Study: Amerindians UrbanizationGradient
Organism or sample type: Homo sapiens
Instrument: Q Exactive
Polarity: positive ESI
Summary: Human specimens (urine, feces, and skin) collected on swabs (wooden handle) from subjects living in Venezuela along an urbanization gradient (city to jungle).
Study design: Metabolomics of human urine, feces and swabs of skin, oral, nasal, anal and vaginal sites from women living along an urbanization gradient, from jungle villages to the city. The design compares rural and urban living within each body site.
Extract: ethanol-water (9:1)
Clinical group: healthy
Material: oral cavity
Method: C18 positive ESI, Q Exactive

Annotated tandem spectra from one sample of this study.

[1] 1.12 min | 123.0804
strong (>30%): 56.9653 79.0181 [C5H3O+ (C3H8 lost)] 88.0233 107.0856 123.0805
medium (5-30%): 67.0546 [C5H7+ (C3H4O lost)] 70.0129 79.0545 [C6H7+ (C2H4O lost)] 81.0701 [C6H9+ (C2H2O lost)] 82.0653 95.0492 [C6H7O+ (C2H4 lost)] 95.0856 [C7H11+ (CO lost)] 105.0700 [C8H9+ (H2O lost)]
weak (<5%): 55.0184 55.0548 83.0859 91.0543 93.0699 [C7H9+ (CH2O lost)] 96.0808 96.0888 97.0284 100.0244 109.0649 109.0887
Ion C8H11O+, likely [M+H]+ of C8H10O; structure open.

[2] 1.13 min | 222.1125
strong (>30%): 222.1127 [C12H16NO3+ (precursor)]
medium (5-30%): 70.0655 [C4H8N+] 124.0758 [C7H10NO+ (C5H6O2 lost)] 161.0598 [C10H9O2+ (C2H7NO lost)] 167.0704 [C9H11O3+ (C3H5N lost)] 206.0820 [C11H12NO3+ (CH4 lost)]
weak (<5%): 58.0657 [C3H8N+] 62.0605 [C2H8NO+] 79.0545 91.0543 [C7H7+] 98.0601 [C5H8NO+] 105.0700 [C8H9+] 107.0492 [C7H7O+] 119.0492 [C8H7O+] 123.0420 131.0490 [C9H7O+ (C3H9NO2 lost)] 133.0650 [C9H9O+ (C3H7NO2 lost)] 135.0440 [C8H7O2+ (C4H9NO lost)] 137.0596 [C8H9O2+ (C4H7NO lost)] 146.0360 149.0598 [C9H9O2+ (C3H7NO lost)] 163.0755 [C10H11O2+ (C2H5NO lost)] 178.0863 [C10H12NO2+ (C2H4O lost)] 178.1232 [C11H16NO+ (CO2 lost)] 181.0838 187.0959 204.1013 [C12H14NO2+ (H2O lost)] 207.0895
Ion C12H16NO3+, likely [M+H]+ of C12H15NO3; structure open.

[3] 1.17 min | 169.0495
strong (>30%): 109.0285 [C6H5O2+ (C2H4O2 lost)] 141.0547 [C7H9O3+ (CO lost)] 169.0497 [C8H9O4+ (precursor)]
medium (5-30%): 55.0548 [C4H7+] 60.0449 67.0547 [C5H7+] 70.0655 81.0337 [C5H5O+ (C3H4O3 lost)] 81.0701 [C6H9+ (C2O4 lost)] 95.0492 [C6H7O+ (C2H2O3 lost)] 95.0856 97.0648 [C6H9O+ (C2O3 lost)] 101.0598 105.0700 107.0856 109.0649 109.1013 111.0441 [C6H7O2+ (C2H2O2 lost)] 123.0805 125.0598 [C7H9O2+ (CO2 lost)] 126.0312 [C6H6O3+•] 133.0648 151.0755 154.0262
weak (<5%): 79.0545 [C6H7+ (C2H2O4 lost)] 83.0493 [C5H7O+ (C3H2O3 lost)] 85.0285 [C4H5O2+ (C4H4O2 lost)] 93.0699
Ion C8H9O4+, likely [M+H]+ of C8H8O4; structure open.
Candidates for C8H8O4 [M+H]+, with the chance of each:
- 2,6-Dimethoxyquinone, COC1=CC(=O)C=C(OC)C1=O, p=18%
- 2,5-Dimethoxy-1,4-benzoquinone, COC1=CC(=O)C(OC)=CC1=O, p=14%
- 4,5-dimethoxycyclohexa-3,5-diene-1,2-dione, COC1=CC(=O)C(=O)C=C1OC, p=5%
- 3,5-dimethoxycyclohexa-3,5-diene-1,2-dione, COC1=CC(=O)C(=O)C(OC)=C1, p=4%
- none of these, p=59%
